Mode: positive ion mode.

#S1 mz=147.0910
strong (>30%): 51.0223 [C4H3+] 65.0394 [C5H5+] 75.0239 77.0379 [C6H5+]
medium (5-30%): 62.0149 63.0237 [C5H3+] 66.0463 89.0444 90.9047 132.0635
Annotation?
Likely formula C9H10N2 ([M+H]+, ion C9H11N2+). Confidence 0.78. Retention time: 1.1 min.
Possible structures for C9H10N2 [M+H]+ (probability): Dimethylbenzimidazole, Cc1cc2nc[nH]c2cc1C, p=50%; 1,3-Dimethylpyrrolo[1,2-a]pyrazine, Cc1cn2cccc2c(C)n1, p=6%; 3,4-Dimethylpyrrolo[1,2-a]pyrazine, Cc1ncc2cccn2c1C, p=5%; not listed, p=39%

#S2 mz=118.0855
strong (>30%): 51.0228 [C4H3+] 58.0656 [C3H8N+] 62.9283
medium (5-30%): 50.0138 65.0354 77.0376
weak (<5%): 57.8903
Best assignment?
Composition C5H12NO2+; not identified further. Confidence 0.96. Retention time: 1.6 min.

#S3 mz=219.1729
strong (>30%): 53.0392 [C4H5+] 77.0396 [C6H5+] 115.0504 128.0591
medium (5-30%): 57.0683 [C4H9+] 65.0384 [C5H5+] 79.0520 89.0353 91.0530 [C7H7+] 92.0575
Which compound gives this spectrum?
Likely formula C15H22O ([M+H]+, ion C15H23O+). Confidence 0.90. Retention time: 1.8 min.

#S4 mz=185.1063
strong (>30%): 53.0381 [C4H5+] 65.0380 [C5H5+] 80.0488 [C5H6N+]
medium (5-30%): 51.0210 66.0476 92.0485 [C6H6N+] 114.0435 139.0518 140.0497 [C10H6N+] 166.0625
What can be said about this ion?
Likely formula C12H12N2 ([M+H]+, ion C12H13N2+). Confidence 0.94. Retention time: 1.9 min.

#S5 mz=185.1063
strong (>30%): 51.0217 [C4H3+] 53.0377 [C4H5+] 54.0336 [C3H4N+] 54.0394 65.0387 [C5H5+] 66.0458 77.0362 80.0492 [C5H6N+] 139.0566 140.0499 [C10H6N+]
What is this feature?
Likely formula C12H12N2 ([M+H]+, ion C12H13N2+). Confidence 0.98. Retention time: 1.9 min.

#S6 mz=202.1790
strong (>30%): 58.0652 [C3H8N+] 77.0403
medium (5-30%): 55.0550 [C4H7+] 67.0542 [C5H7+] 68.0479 [C4H6N+] 90.0485
Annotation?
Composition C11H24NO2+; not identified further. Confidence 0.99. Retention time: 0.4 min.

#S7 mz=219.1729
strong (>30%): 51.0215 [C4H3+] 65.0381 [C5H5+] 77.0381 [C6H5+] 77.0497 78.0450 91.0550 [C7H7+] 115.0537 [C9H7+]
medium (5-30%): 116.0593 117.0711 [C9H9+] 128.0651
Annotation?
Composition C15H23O+; not identified further. Confidence 0.99. Retention time: 1.8 min.

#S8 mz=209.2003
strong (>30%): 55.0538 [C4H7+]
medium (5-30%): 51.0218 [C4H3+] 53.0378 [C4H5+] 71.9930 97.9613 152.0469
Best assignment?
Composition C13H25N2+; not identified further. Confidence 0.98. Retention time: 1.6 min.
Possible structures for C13H24N2 [M+H]+ (probability): N,N'-dicyclohexylmethanimidamide, C(=NC1CCCCC1)NC1CCCCC1, p=14%; not listed, p=86%

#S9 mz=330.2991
strong (>30%): 55.0529 [C4H7+] 57.0708 [C4H9+] 58.0639 [C3H8N+] 62.0592 [C2H8NO+] 68.0488 [C4H6N+] 70.0644 [C4H8N+] 87.0423 [C4H7O2+] 88.0760 [C4H10NO+] 132.0740
medium (5-30%): 285.1273
Annotation?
Composition C19H40NO3+; not identified further. Confidence 0.96. Retention time: 2.2 min.

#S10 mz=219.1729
strong (>30%): 51.0220 [C4H3+] 65.0378 [C5H5+] 77.0379 [C6H5+] 79.0531 [C6H7+] 91.0549 [C7H7+] 115.0537 [C9H7+] 128.0582
medium (5-30%): 78.0445 105.0673 129.0652
What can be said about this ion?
Composition C15H23O+; not identified further. Confidence 0.99. Retention time: 1.8 min.

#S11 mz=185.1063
strong (>30%): 65.0378 [C5H5+] 80.0490 [C5H6N+] 81.0502
medium (5-30%): 51.0229 [C4H3+] 54.0393 63.0211 [C5H3+] 66.0451 92.0483 [C6H6N+] 113.0349 139.0521
Best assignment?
Likely formula C12H12N2 ([M+H]+, ion C12H13N2+). Confidence 0.97. Retention time: 1.9 min.

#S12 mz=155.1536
strong (>30%): 55.0552 [C4H7+] 55.9328 57.0440 [C2H5N2+]
medium (5-30%): 53.0397 [C4H5+]
Identity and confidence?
Likely formula C9H18N2 ([M+H]+, ion C9H19N2+). Confidence 0.90. Retention time: 1.0 min.

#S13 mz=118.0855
strong (>30%): 58.0648 [C3H8N+]
medium (5-30%): 55.9320 56.0503 [C3H6N+] 56.9396 74.0100
What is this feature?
Composition C5H12NO2+; not identified further. Confidence 1.00. Retention time: 0.8 min.

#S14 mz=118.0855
strong (>30%): 56.0489 [C3H6N+] 57.0566 58.0644 [C3H8N+]
medium (5-30%): 62.9272
Annotation?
Composition C5H12NO2+; not identified further. Confidence 1.00. Retention time: 0.1 min.

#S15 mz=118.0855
strong (>30%): 55.9336 58.0658 [C3H8N+]
medium (5-30%): 77.0149
weak (<5%): 53.9370 58.0871
What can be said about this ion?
Composition C5H12NO2+; not identified further. Confidence 0.97. Retention time: 1.0 min.

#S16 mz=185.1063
strong (>30%): 51.0229 [C4H3+] 53.0379 [C4H5+] 65.0372 [C5H5+] 80.0488 [C5H6N+] 139.0530 [C11H7+]
medium (5-30%): 52.0265 63.0225 [C5H3+] 66.0452 107.0593 [C6H7N2+] 140.0486 [C10H6N+]
Which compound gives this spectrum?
Likely formula C12H12N2 ([M+H]+, ion C12H13N2+). Confidence 0.96. Retention time: 1.9 min.

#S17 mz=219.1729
strong (>30%): 53.0374 [C4H5+] 77.0378 [C6H5+] 79.0539 [C6H7+] 91.0530 [C7H7+] 128.0596
medium (5-30%): 65.0384 [C5H5+] 66.0401 78.0453 129.0728 144.0565
Which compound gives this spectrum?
Composition C15H23O+; not identified further. Confidence 0.99. Retention time: 1.8 min.

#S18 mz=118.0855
strong (>30%): 51.0242 [C4H3+] 58.0652 [C3H8N+]
medium (5-30%): 50.0144 52.0273
weak (<5%): 63.0214
Annotation?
Composition C5H12NO2+; not identified further. Confidence 0.96. Retention time: 1.6 min.

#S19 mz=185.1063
strong (>30%): 51.0228 [C4H3+] 65.0388 [C5H5+] 80.0482 [C5H6N+] 139.0535 [C11H7+]
medium (5-30%): 55.0365 66.0455 81.0510 89.0398 [C7H5+] 93.0554 140.0504 [C10H6N+]
Annotation?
Likely formula C12H12N2 ([M+H]+, ion C12H13N2+). Confidence 0.95. Retention time: 1.9 min.
Possible structures for C12H12N2 [M+H]+ (probability): N-Phenyl-1,4-benzenediamine, Nc1ccc(Nc2ccccc2)cc1, p=13%; 2-N-phenylbenzene-1,2-diamine, Nc1ccccc1Nc1ccccc1, p=7%; not listed, p=80%

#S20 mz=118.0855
strong (>30%): 58.0664 [C3H8N+]
medium (5-30%): 55.9338 55.9569 56.9365
Best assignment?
Composition C5H12NO2+; not identified further. Confidence 0.95. Retention time: 0.6 min.

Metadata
Species: Antarctic bacteria
MS platform: Agilent QTOF
Study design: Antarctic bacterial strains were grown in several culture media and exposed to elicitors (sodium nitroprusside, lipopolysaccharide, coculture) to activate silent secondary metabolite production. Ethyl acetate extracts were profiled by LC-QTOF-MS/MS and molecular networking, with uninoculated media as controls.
This injection: medium: ISP4
Dataset: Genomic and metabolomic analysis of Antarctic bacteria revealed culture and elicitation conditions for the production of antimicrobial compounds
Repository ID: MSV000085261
